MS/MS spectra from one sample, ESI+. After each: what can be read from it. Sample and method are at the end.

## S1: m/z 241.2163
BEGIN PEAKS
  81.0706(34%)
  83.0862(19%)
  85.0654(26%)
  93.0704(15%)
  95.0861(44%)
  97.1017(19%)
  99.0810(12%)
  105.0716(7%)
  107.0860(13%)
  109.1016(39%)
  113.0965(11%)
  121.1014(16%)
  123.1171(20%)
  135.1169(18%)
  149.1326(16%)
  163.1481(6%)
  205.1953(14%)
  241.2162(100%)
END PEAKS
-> The ion is C15H29O2+. RT 5.3 min.
Peaks:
  m/z 241.2162 precursor
  m/z 205.1953 C15H25+ (2 H2O lost)
  m/z 163.1481 C12H19+ (C3H10O2 lost)
  m/z 123.1171 C9H15+
  m/z 121.1014 C9H13+
  m/z 113.0965 C7H13O+
  m/z 109.1016 C8H13+
  m/z 107.0860 C8H11+
  m/z 99.0810 C6H11O+
  m/z 97.1017 C7H13+
  m/z 95.0861 C7H11+
  m/z 93.0704 C7H9+
  m/z 85.0654 C5H9O+
  m/z 83.0862 C6H11+
  m/z 81.0706 C6H9+

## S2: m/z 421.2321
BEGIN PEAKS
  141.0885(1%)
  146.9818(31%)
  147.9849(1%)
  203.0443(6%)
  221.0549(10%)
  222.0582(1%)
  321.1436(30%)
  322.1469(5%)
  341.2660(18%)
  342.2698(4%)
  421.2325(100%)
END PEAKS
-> The ion is C18H39NaO7P+. RT 5.3 min.
Peaks:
  m/z 421.2325 precursor
  m/z 341.2660 C18H38NaO4+ (HPO3 lost)
  m/z 321.1436 C12H27NaO6P+
  m/z 221.0549 C6H15NaO5P+
  m/z 203.0443 C6H13NaO4P+
  m/z 146.9818 C2H5NaO4P+
  m/z 141.0885 C6H14NaO2+

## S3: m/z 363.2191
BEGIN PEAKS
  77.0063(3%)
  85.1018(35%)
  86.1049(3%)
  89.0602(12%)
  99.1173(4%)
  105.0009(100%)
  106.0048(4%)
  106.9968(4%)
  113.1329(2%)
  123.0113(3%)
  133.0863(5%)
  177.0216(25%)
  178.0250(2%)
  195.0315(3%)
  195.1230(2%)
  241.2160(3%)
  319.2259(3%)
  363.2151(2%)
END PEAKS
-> Likely formula C18H34O5S ([M+H]+, ion C18H35O5S+). RT 5.3 min.
Ranked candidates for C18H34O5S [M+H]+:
  CCCCCCCCCCCCOC(=O)CCS(=O)CCC(=O)O (in silico) 12%
  something else 88%
Peaks:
  m/z 177.0216 C6H9O4S+
  m/z 105.0009 C3H5O2S+
  m/z 99.1173 C7H15+
  m/z 85.1018 C6H13+

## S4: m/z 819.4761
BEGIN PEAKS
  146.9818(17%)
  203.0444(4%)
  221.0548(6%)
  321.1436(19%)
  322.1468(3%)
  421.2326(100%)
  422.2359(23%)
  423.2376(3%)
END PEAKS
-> The ion is C36H78NaO14P2+. Likely class: Organic phosphoric acids and derivatives. RT 5.3 min.
Peaks:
  m/z 421.2326 C18H39NaO7P+
  m/z 321.1436 C12H27NaO6P+
  m/z 221.0548 C6H15NaO5P+

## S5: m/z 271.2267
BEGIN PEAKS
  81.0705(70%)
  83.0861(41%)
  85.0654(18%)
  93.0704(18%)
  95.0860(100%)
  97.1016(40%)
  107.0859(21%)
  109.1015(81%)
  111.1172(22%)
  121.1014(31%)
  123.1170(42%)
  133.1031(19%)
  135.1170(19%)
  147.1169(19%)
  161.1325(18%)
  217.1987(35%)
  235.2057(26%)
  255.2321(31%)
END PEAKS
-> Likely formula C16H30O3 ([M+H]+, ion C16H31O3+). RT 5.4 min.
Peaks:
  m/z 235.2057 C16H27O+ (2 H2O lost)
  m/z 147.1169 C11H15+
  m/z 135.1170 C10H15+
  m/z 123.1170 C9H15+
  m/z 121.1014 C9H13+
  m/z 111.1172 C8H15+
  m/z 109.1015 C8H13+
  m/z 107.0859 C8H11+
  m/z 97.1016 C7H13+
  m/z 95.0860 C7H11+
  m/z 93.0704 C7H9+
  m/z 85.0654 C5H9O+
  m/z 83.0861 C6H11+
  m/z 81.0705 C6H9+

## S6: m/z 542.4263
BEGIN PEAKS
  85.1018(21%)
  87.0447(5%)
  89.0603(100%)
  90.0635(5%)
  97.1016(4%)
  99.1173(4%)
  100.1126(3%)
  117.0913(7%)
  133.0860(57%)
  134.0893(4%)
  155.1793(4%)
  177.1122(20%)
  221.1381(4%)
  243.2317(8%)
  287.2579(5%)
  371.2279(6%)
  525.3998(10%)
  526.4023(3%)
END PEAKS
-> Level 3: related to the [M+NH4]+ ion of Polidocanol, CCCCCCCCCCCCOCCOCCOCCOCCOCCOCCOCCOCCOCCO, with -C3H6O (-58.0419 Da). (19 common, 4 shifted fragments) Likely C27H56O9, observed as [M+NH4]+. The scaffold is a hypothesis. RT 5.4 min.
Peaks:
  m/z 525.3998 C27H57O9+ (NH3 lost)
  m/z 371.2279 C16H35O9+
  m/z 243.2317 C15H31O2+
  m/z 221.1381 C10H21O5+
  m/z 177.1122 C8H17O4+
  m/z 155.1793 C11H23+
  m/z 133.0860 C6H13O3+
  m/z 117.0913 C6H13O2+
  m/z 99.1173 C7H15+
  m/z 97.1016 C7H13+
  m/z 89.0603 C4H9O2+
  m/z 87.0447 C4H7O2+
  m/z 85.1018 C6H13+

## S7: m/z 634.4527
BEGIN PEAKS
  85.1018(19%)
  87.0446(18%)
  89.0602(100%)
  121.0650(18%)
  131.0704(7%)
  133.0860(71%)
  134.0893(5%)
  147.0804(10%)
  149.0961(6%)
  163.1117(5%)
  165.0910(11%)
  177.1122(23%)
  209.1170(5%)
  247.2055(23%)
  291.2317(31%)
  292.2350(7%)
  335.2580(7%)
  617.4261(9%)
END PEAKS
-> [M+NH4]+, C33H60O10, CCCCCCCCCc1ccc(OCCOCCOCCOCCOCCOCCOCCOCCOCCO)cc1, Nonoxynol-9 [level 2]. (Phenol ethers). RT 5.4 min.
Peaks:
  m/z 617.4261 C33H61O10+ (NH3 lost)
  m/z 335.2580 C21H35O3+ (piece *CCOCCOCCOc1ccc(CCCCCCCCC)cc1)
  m/z 291.2317 C19H31O2+ (piece *CCOCCOc1ccc(CCCCCCCCC)cc1)
  m/z 247.2055 C17H27O+ (piece *CCOc1ccc(CCCCCCCCC)cc1)
  m/z 209.1170 C12H17O3+
  m/z 177.1122 C8H17O4+ (piece *CCOCCOCCOCCO)
  m/z 165.0910 C10H13O2+
  m/z 163.1117 C11H15O+
  m/z 149.0961 C10H13O+
  m/z 147.0804 C10H11O+
  m/z 133.0860 C6H13O3+ (piece *CCOCCOCCO)
  m/z 131.0704 C6H11O3+
  m/z 121.0650 C8H9O+
  m/z 89.0602 C4H9O2+ (piece *CCOCCO)
  m/z 87.0446 C4H7O2+
  m/z 85.1018 C6H13+ (piece *CCCCCC)

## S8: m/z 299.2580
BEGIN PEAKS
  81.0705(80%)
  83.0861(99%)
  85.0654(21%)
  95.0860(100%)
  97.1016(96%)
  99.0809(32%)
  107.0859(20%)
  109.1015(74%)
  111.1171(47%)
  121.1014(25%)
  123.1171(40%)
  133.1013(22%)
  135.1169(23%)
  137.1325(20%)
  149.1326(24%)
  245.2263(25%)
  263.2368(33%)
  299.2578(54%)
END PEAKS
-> The ion is C18H35O3+. RT 5.5 min.
Peaks:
  m/z 299.2578 precursor
  m/z 263.2368 C18H31O+ (2 H2O lost)
  m/z 245.2263 C18H29+ (3 H2O lost)
  m/z 149.1326 C11H17+
  m/z 137.1325 C10H17+
  m/z 135.1169 C10H15+
  m/z 133.1013 C10H13+
  m/z 123.1171 C9H15+
  m/z 121.1014 C9H13+
  m/z 111.1171 C8H15+
  m/z 109.1015 C8H13+
  m/z 107.0859 C8H11+
  m/z 99.0809 C6H11O+
  m/z 97.1016 C7H13+
  m/z 95.0860 C7H11+
  m/z 85.0654 C5H9O+
  m/z 83.0861 C6H11+
  m/z 81.0705 C6H9+

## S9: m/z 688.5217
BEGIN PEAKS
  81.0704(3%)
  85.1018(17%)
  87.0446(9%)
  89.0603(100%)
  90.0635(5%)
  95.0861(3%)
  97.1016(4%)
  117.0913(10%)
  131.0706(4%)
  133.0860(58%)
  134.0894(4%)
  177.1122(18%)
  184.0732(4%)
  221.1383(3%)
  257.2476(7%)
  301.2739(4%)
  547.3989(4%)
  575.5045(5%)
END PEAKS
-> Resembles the [M+NH4]+ spectrum of Polidocanol (CCCCCCCCCCCCOCCOCCOCCOCCOCCOCCOCCOCCOCCO, m/z 600.4681); the precursor differs by +C4H8O2. 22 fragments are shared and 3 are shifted. Likely C34H70O12, observed as [M+NH4]+. The link is tentative. RT 5.5 min.
Peaks:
  m/z 301.2739 C18H37O3+
  m/z 257.2476 C16H33O2+
  m/z 221.1383 C10H21O5+
  m/z 177.1122 C8H17O4+
  m/z 133.0860 C6H13O3+
  m/z 131.0706 C6H11O3+
  m/z 117.0913 C6H13O2+
  m/z 97.1016 C7H13+
  m/z 89.0603 C4H9O2+
  m/z 87.0446 C4H7O2+
  m/z 85.1018 C6H13+

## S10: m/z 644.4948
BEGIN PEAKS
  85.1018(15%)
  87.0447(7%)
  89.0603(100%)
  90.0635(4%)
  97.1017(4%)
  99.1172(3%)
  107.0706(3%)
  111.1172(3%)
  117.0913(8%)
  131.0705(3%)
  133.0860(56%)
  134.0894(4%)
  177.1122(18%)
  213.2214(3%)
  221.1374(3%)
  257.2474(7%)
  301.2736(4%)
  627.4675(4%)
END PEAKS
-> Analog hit: Polidocanol | CCCCCCCCCCCCOCCOCCOCCOCCOCCOCCOCCOCCOCCO | [M+NH4]+ | delta +44.0262 | +C2H4O. 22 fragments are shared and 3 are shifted. Formula C32H66O11, [M+NH4]+. The scaffold is a hypothesis. RT 5.5 min.
Peaks:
  m/z 627.4675 C32H67O11+ (NH3 lost)
  m/z 301.2736 C18H37O3+
  m/z 257.2474 C16H33O2+
  m/z 213.2214 C14H29O+
  m/z 177.1122 C8H17O4+
  m/z 133.0860 C6H13O3+
  m/z 131.0705 C6H11O3+
  m/z 117.0913 C6H13O2+
  m/z 111.1172 C8H15+
  m/z 107.0706 C4H11O3+
  m/z 99.1172 C7H15+
  m/z 97.1017 C7H13+
  m/z 89.0603 C4H9O2+
  m/z 87.0447 C4H7O2+
  m/z 85.1018 C6H13+

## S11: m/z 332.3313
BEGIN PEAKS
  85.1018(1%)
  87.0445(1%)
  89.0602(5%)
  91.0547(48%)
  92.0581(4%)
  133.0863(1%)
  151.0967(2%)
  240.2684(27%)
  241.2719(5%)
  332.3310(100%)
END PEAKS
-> Benzyl-dimethyl-tetradecylammonium, CCCCCCCCCCCCCC[N+](C)(C)Cc1ccccc1 or a close isomer (C23H42N, [M]+). Likely class: Benzene and substituted derivatives. RT 5.5 min.
Ranked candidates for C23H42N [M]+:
  Benzyl-dimethyl-tetradecylammonium, CCCCCCCCCCCCCC[N+](C)(C)Cc1ccccc1 94%
  something else 6%
Peaks:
  m/z 332.3310 precursor
  m/z 240.2684 C16H34N+ (C7H8 lost)
  m/z 91.0547 C7H7+

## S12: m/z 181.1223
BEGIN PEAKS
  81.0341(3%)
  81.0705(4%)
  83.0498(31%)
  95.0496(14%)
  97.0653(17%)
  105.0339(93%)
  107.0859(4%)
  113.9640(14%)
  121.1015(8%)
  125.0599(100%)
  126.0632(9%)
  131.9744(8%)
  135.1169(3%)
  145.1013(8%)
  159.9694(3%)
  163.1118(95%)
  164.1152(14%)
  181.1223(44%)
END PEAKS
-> The ion is C11H17O2+. Possibly formed in the source. RT 5.5 min.
Peaks:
  m/z 181.1223 precursor
  m/z 163.1118 C11H15O+ (H2O lost)
  m/z 145.1013 C11H13+ (2 H2O lost)
  m/z 125.0599 C7H9O2+ (C4H8 lost)
  m/z 121.1015 C9H13+ (C2H4O2 lost)
  m/z 107.0859 C8H11+ (C3H6O2 lost)
  m/z 97.0653 C6H9O+ (C5H8O lost)
  m/z 95.0496 C6H7O+ (C5H10O lost)
  m/z 83.0498 C5H7O+ (C6H10O lost)

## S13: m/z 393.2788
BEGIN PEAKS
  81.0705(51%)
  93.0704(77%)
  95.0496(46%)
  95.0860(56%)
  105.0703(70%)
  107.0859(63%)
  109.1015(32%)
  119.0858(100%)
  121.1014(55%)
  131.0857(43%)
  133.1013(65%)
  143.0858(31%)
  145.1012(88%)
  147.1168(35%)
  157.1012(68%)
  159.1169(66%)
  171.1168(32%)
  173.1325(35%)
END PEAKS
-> Likely formula C27H36O2 ([M+H]+, ion C27H37O2+). Likely class: Prenol lipids. RT 5.6 min.
Ranked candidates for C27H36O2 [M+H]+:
  3-hydroxy-10'-apo-alpha-carotenal, CC(C=CC=O)=CC=CC=C(C)C=CC=C(C)C=CC1C(C)=CC(O)CC1(C)C 37%
  something else 63%
Peaks:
  m/z 173.1325 C13H17+
  m/z 171.1168 C13H15+
  m/z 159.1169 C12H15+
  m/z 157.1012 C12H13+
  m/z 147.1168 C11H15+
  m/z 145.1012 C11H13+
  m/z 143.0858 C11H11+
  m/z 133.1013 C10H13+
  m/z 131.0857 C10H11+
  m/z 121.1014 C9H13+
  m/z 119.0858 C9H11+
  m/z 109.1015 C8H13+
  m/z 107.0859 C8H11+
  m/z 105.0703 C8H9+
  m/z 95.0860 C7H11+
  m/z 95.0496 C6H7O+
  m/z 93.0704 C7H9+
  m/z 81.0705 C6H9+

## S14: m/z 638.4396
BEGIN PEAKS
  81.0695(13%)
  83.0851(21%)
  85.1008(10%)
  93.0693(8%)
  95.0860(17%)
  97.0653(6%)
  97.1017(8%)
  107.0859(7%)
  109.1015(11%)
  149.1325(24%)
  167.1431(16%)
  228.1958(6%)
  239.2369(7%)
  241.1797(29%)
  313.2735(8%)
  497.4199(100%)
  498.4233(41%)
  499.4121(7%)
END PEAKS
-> The ion is C32H65NO9P+. Likely class: Glycerophospholipids. RT 5.6 min.
Peaks:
  m/z 497.4199 C30H57O5+
  m/z 313.2735 C19H37O3+
  m/z 241.1797 C14H25O3+
  m/z 239.2369 C16H31O+
  m/z 228.1958 C13H26NO2+
  m/z 167.1431 C11H19O+
  m/z 149.1325 C11H17+
  m/z 109.1015 C8H13+
  m/z 107.0859 C8H11+
  m/z 97.1017 C7H13+
  m/z 97.0653 C6H9O+
  m/z 95.0860 C7H11+
  m/z 93.0693 C7H9+
  m/z 85.1008 C6H13+
  m/z 83.0851 C6H11+
  m/z 81.0695 C6H9+

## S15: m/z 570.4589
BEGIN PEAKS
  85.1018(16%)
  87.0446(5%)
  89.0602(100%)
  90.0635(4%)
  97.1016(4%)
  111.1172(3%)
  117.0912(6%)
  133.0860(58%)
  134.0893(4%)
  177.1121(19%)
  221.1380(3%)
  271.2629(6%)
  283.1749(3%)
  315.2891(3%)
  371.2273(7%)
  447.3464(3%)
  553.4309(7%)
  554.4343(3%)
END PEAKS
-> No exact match. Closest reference: Polidocanol, CCCCCCCCCCCCOCCOCCOCCOCCOCCOCCOCCOCCOCCO ([M+NH4]+ 600.4681), shifted by -30.0106 (-CH2O). 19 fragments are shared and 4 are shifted. Likely C29H60O9, observed as [M+NH4]+. The formula is firmer than the structure. RT 5.6 min.
Peaks:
  m/z 553.4309 C29H61O9+ (NH3 lost)
  m/z 371.2273 C16H35O9+
  m/z 283.1749 C12H27O7+
  m/z 271.2629 C17H35O2+
  m/z 221.1380 C10H21O5+
  m/z 177.1121 C8H17O4+
  m/z 133.0860 C6H13O3+
  m/z 117.0912 C6H13O2+
  m/z 111.1172 C8H15+
  m/z 97.1016 C7H13+
  m/z 89.0602 C4H9O2+
  m/z 87.0446 C4H7O2+
  m/z 85.1018 C6H13+

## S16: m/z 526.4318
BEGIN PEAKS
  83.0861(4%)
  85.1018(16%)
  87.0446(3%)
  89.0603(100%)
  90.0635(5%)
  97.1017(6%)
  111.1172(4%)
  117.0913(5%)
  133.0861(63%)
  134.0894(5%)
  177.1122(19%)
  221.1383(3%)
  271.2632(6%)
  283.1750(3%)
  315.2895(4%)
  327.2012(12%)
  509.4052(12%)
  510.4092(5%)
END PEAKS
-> Likely formula C27H56O8 ([M+NH4]+, ion C27H60NO8+). Likely class: Organooxygen compounds. RT 5.7 min.
Ranked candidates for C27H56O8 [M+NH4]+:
  CCCCCCCCCCCCCOCCOCCOCCOCCOCCOCCOCCO 19%
  CCCCCCCCCCCC(C)OCCOCCOCCOCCOCCOCCOCCO (in silico) 10%
  something else 71%
Peaks:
  m/z 509.4052 C27H57O8+ (NH3 lost)
  m/z 327.2012 C14H31O8+
  m/z 271.2632 C17H35O2+
  m/z 117.0913 C6H13O2+
  m/z 111.1172 C8H15+
  m/z 97.1017 C7H13+
  m/z 85.1018 C6H13+

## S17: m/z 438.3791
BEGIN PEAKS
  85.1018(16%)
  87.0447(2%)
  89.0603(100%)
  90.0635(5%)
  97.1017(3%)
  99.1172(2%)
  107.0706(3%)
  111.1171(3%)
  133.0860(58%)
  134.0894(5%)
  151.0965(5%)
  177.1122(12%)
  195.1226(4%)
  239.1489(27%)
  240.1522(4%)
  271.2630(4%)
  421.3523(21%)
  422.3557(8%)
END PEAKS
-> Likely formula C23H48O6 ([M+NH4]+, ion C23H52NO6+). RT 5.7 min.
Ranked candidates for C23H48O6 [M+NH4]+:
  2-[2-[2-[2-(2-tridecoxyethoxy)ethoxy]ethoxy]ethoxy]ethanol, CCCCCCCCCCCCCOCCOCCOCCOCCOCCO 30%
  something else 70%
Peaks:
  m/z 421.3523 C23H49O6+ (NH3 lost)
  m/z 239.1489 C10H23O6+
  m/z 151.0965 C6H15O4+
  m/z 85.1018 C6H13+

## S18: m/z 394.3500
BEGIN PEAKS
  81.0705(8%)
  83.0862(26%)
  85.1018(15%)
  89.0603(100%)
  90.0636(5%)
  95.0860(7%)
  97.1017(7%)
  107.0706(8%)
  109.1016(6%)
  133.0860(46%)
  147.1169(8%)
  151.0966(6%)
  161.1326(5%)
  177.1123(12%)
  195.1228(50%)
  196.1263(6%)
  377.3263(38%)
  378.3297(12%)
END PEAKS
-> Likely formula C21H44O5 ([M+NH4]+, ion C21H48NO5+). Likely class: Organooxygen compounds. RT 5.7 min.
Ranked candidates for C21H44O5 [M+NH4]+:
  2-[2-[2-(2-tridecoxyethoxy)ethoxy]ethoxy]ethanol, CCCCCCCCCCCCCOCCOCCOCCOCCO 30%
  2-[2-[2-[2-(11-methyldodecoxy)ethoxy]ethoxy]ethoxy]ethanol, CC(C)CCCCCCCCCCOCCOCCOCCOCCO 5%
  something else 65%
Peaks:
  m/z 377.3263 C21H45O5+ (NH3 lost)
  m/z 195.1228 C8H19O5+
  m/z 161.1326 C12H17+
  m/z 151.0966 C6H15O4+
  m/z 147.1169 C11H15+
  m/z 109.1016 C8H13+
  m/z 107.0706 C4H11O3+
  m/z 97.1017 C7H13+
  m/z 95.0860 C7H11+
  m/z 85.1018 C6H13+
  m/z 83.0862 C6H11+
  m/z 81.0705 C6H9+

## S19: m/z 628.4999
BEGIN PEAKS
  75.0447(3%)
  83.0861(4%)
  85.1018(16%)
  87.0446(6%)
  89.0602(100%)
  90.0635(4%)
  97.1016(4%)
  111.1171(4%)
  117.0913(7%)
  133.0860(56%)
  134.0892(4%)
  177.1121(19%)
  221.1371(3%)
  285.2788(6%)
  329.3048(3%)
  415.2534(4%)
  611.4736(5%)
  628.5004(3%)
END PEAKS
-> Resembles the [M+NH4]+ spectrum of Polidocanol (CCCCCCCCCCCCOCCOCCOCCOCCOCCOCCOCCOCCOCCO, m/z 600.4681); the precursor differs by +C2H4. 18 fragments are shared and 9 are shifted. Likely C32H66O10, observed as [M+NH4]+. Suggests C2H4 more (chain two carbons longer, or two methyls). The link is tentative. RT 5.8 min.
Peaks:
  m/z 628.5004 precursor
  m/z 611.4736 C32H67O10+ (NH3 lost)
  m/z 415.2534 C18H39O10+
  m/z 329.3048 C20H41O3+
  m/z 285.2788 C18H37O2+
  m/z 177.1121 C8H17O4+
  m/z 133.0860 C6H13O3+
  m/z 117.0913 C6H13O2+
  m/z 111.1171 C8H15+
  m/z 97.1016 C7H13+
  m/z 89.0602 C4H9O2+
  m/z 87.0446 C4H7O2+
  m/z 85.1018 C6H13+
  m/z 83.0861 C6H11+

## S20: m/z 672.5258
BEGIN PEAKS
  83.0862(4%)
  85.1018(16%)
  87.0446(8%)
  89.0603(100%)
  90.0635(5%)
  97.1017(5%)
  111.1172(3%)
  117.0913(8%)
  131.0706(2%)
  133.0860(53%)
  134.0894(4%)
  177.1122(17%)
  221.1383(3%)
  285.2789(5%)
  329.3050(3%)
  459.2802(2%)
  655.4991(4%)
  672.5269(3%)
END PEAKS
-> Likely formula C34H70O11 ([M+NH4]+, ion C34H74NO11+). Likely class: Organooxygen compounds. RT 5.8 min.
Ranked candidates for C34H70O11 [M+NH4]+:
  CCCCCCCCCCCCCCOCCOCCOCCOCCOCCOCCOCCOCCOCCOCCO 50%
  something else 50%
Peaks:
  m/z 672.5269 precursor
  m/z 285.2789 C18H37O2+
  m/z 177.1122 C8H17O4+
  m/z 133.0860 C6H13O3+
  m/z 117.0913 C6H13O2+
  m/z 97.1017 C7H13+
  m/z 89.0603 C4H9O2+
  m/z 87.0446 C4H7O2+
  m/z 85.1018 C6H13+

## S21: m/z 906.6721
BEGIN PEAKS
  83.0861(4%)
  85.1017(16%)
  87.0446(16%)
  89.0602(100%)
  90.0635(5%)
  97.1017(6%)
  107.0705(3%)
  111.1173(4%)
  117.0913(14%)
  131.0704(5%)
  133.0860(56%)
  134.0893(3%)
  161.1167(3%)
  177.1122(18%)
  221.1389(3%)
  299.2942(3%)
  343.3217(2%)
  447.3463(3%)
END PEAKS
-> Likely formula C45H92O16 ([M+NH4]+, ion C45H96NO16+). RT 5.8 min.
Ranked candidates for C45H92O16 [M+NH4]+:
  CCCCCCCCCCCCCCCOCCOCCOCCOCCOCCOCCOCCOCCOCCOCCOCCOCCOCCOCCOCCO 22%
  something else 78%
Peaks:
  m/z 177.1122 C8H17O4+
  m/z 133.0860 C6H13O3+
  m/z 131.0704 C6H11O3+
  m/z 117.0913 C6H13O2+
  m/z 97.1017 C7H13+
  m/z 89.0602 C4H9O2+
  m/z 87.0446 C4H7O2+
  m/z 85.1017 C6H13+
  m/z 83.0861 C6H11+

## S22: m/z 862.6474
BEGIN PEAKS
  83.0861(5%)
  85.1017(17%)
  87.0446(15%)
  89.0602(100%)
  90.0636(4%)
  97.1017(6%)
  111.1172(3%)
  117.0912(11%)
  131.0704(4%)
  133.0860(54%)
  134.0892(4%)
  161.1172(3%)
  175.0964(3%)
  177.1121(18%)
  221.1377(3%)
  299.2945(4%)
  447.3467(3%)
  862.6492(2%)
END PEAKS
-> Likely formula C43H88O15 ([M+NH4]+, ion C43H92NO15+). Likely class: Organooxygen compounds. RT 5.8 min.
Ranked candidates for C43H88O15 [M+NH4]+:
  CCCCCCCCCCCCCCCOCCOCCOCCOCCOCCOCCOCCOCCOCCOCCOCCOCCOCCOCCO 30%
  something else 70%
Peaks:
  m/z 862.6492 precursor
  m/z 177.1121 C8H17O4+
  m/z 133.0860 C6H13O3+
  m/z 131.0704 C6H11O3+
  m/z 117.0912 C6H13O2+
  m/z 97.1017 C7H13+
  m/z 89.0602 C4H9O2+
  m/z 87.0446 C4H7O2+
  m/z 85.1017 C6H13+
  m/z 83.0861 C6H11+

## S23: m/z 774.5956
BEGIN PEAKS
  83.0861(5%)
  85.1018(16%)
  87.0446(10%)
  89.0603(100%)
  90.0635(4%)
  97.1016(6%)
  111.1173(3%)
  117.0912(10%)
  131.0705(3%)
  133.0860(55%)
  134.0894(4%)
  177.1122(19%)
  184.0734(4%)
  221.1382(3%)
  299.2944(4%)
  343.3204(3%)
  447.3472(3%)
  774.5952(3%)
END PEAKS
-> Likely formula C39H80O13 ([M+NH4]+, ion C39H84NO13+). Likely class: Organooxygen compounds. RT 5.8 min.
Ranked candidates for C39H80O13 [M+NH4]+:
  CCCCCCCCCCCCCCCOCCOCCOCCOCCOCCOCCOCCOCCOCCOCCOCCOCCO 49%
  something else 51%
Peaks:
  m/z 774.5952 precursor
  m/z 299.2944 C19H39O2+
  m/z 177.1122 C8H17O4+
  m/z 133.0860 C6H13O3+
  m/z 117.0912 C6H13O2+
  m/z 97.1016 C7H13+
  m/z 89.0603 C4H9O2+
  m/z 87.0446 C4H7O2+
  m/z 85.1018 C6H13+
  m/z 83.0861 C6H11+

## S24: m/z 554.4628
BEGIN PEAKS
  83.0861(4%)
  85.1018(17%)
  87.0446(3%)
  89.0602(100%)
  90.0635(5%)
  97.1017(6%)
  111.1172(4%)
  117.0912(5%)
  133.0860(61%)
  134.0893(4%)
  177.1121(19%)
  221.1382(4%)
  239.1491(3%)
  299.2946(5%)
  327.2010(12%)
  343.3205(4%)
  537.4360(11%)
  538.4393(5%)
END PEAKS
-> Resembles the [M+NH4]+ spectrum of Polidocanol (CCCCCCCCCCCCOCCOCCOCCOCCOCCOCCOCCOCCOCCO, m/z 600.4681); the precursor differs by -CH2O2. 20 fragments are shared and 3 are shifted. Formula C29H60O8, [M+NH4]+. Treat the relationship as a lead only. RT 5.9 min.
Peaks:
  m/z 537.4360 C29H61O8+ (NH3 lost)
  m/z 327.2010 C14H31O8+
  m/z 239.1491 C10H23O6+
  m/z 117.0912 C6H13O2+
  m/z 111.1172 C8H15+
  m/z 97.1017 C7H13+
  m/z 87.0446 C4H7O2+
  m/z 85.1018 C6H13+
  m/z 83.0861 C6H11+

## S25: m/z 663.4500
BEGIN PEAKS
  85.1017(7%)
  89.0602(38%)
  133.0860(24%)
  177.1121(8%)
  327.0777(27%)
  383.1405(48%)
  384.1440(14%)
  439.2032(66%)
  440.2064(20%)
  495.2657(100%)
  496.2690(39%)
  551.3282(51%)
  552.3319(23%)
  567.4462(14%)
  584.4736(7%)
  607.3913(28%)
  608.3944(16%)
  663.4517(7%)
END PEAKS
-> C42H63O4P, [M+H]+: Tris(2,4-di-tert-butylphenyl)phosphate or an isomer (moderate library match). CC(C)(C)c1ccc(OP(=O)(Oc2ccc(C(C)(C)C)cc2C(C)(C)C)Oc2ccc(C(C)(C)C)cc2C(C)(C)C)c(C(C)(C)C)c1. Class: Organic acids and derivatives > Organic phosphoric acids and derivatives. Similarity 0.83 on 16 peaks. RT 5.9 min.
Peaks:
  m/z 663.4517 precursor
  m/z 607.3913 C38H56O4P+ (C4H8 lost)
  m/z 551.3282 C34H48O4P+
  m/z 495.2657 C30H40O4P+
  m/z 439.2032 C26H32O4P+
  m/z 383.1405 C22H24O4P+
  m/z 327.0777 C18H16O4P+

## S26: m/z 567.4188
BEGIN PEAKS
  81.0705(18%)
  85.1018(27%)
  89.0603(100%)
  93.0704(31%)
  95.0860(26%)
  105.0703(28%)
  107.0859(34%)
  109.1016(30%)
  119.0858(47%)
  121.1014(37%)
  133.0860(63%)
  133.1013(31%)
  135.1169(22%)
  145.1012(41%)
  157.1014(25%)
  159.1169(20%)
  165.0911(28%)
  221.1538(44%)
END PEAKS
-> Likely formula C40H54O2 ([M+H]+, ion C40H55O2+). Likely class: Prenol lipids. RT 6.0 min.
Peaks:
  m/z 221.1538 C14H21O2+
  m/z 165.0911 C10H13O2+
  m/z 159.1169 C12H15+
  m/z 157.1014 C12H13+
  m/z 145.1012 C11H13+
  m/z 135.1169 C10H15+
  m/z 133.1013 C10H13+
  m/z 121.1014 C9H13+
  m/z 119.0858 C9H11+
  m/z 109.1016 C8H13+
  m/z 107.0859 C8H11+
  m/z 105.0703 C8H9+
  m/z 95.0860 C7H11+
  m/z 93.0704 C7H9+
  m/z 85.1018 C6H13+
  m/z 81.0705 C6H9+

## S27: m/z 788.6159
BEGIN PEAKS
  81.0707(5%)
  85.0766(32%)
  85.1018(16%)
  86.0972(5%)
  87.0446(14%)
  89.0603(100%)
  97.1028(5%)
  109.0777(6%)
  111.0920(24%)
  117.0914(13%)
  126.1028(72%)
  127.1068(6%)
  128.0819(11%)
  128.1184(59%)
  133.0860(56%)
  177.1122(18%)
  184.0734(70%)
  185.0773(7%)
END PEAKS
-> Fragments are those of a phosphatidylcholine. Mass fits PC 36:1, C44H86NO8P, as [M+H]+. RT 6.0 min.
Peaks:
  m/z 184.0734 C5H15NO4P+
  m/z 117.0914 C6H13O2+
  m/z 87.0446 C4H7O2+
  m/z 86.0972 C5H12N+
  m/z 85.1018 C6H13+
  m/z 81.0707 C6H9+

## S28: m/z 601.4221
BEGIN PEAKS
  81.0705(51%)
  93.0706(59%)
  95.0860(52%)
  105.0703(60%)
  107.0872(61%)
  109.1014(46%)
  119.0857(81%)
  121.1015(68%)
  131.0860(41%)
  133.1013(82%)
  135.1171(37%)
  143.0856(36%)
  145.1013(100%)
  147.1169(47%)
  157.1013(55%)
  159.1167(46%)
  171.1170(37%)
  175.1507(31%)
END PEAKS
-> The ion is C40H57O4+. RT 6.0 min.
Peaks:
  m/z 171.1170 C13H15+
  m/z 159.1167 C12H15+
  m/z 157.1013 C12H13+
  m/z 147.1169 C11H15+
  m/z 145.1013 C11H13+
  m/z 143.0856 C11H11+
  m/z 135.1171 C10H15+
  m/z 133.1013 C10H13+
  m/z 131.0860 C10H11+
  m/z 121.1015 C9H13+
  m/z 119.0857 C9H11+
  m/z 109.1014 C8H13+
  m/z 105.0703 C8H9+
  m/z 95.0860 C7H11+
  m/z 93.0706 C7H9+
  m/z 81.0705 C6H9+

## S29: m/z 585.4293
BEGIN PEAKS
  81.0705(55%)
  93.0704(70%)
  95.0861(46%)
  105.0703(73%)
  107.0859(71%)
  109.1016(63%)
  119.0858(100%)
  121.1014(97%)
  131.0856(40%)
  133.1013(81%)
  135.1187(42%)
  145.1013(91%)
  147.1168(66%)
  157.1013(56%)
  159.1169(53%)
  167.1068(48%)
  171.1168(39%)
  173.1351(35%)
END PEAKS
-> Formula C40H56O3, ion [M+H]+. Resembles Antheraxanthin (CC(C=CC=C(C)C=CC1=C(C)CC(O)CC1(C)C)=CC=CC=C(C)C=CC=C(C)C=CC12OC1(C)CC(O)CC2(C)C) but not peak for peak; possibly an isomer. RT 6.1 min.
Peaks:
  m/z 171.1168 C13H15+
  m/z 159.1169 C12H15+
  m/z 157.1013 C12H13+
  m/z 147.1168 C11H15+
  m/z 145.1013 C11H13+
  m/z 133.1013 C10H13+
  m/z 131.0856 C10H11+
  m/z 121.1014 C9H13+
  m/z 119.0858 C9H11+
  m/z 109.1016 C8H13+
  m/z 107.0859 C8H11+
  m/z 105.0703 C8H9+
  m/z 95.0861 C7H11+
  m/z 93.0704 C7H9+

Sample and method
Sample origin: Zea mays
Mass spectrometer: Q-Exactive
Study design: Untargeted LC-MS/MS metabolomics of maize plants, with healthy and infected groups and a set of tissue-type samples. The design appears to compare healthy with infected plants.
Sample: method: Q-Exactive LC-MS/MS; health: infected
Data set: 3D-Maize I
Tags: Maize, Metabolomics, LC-MS/MS
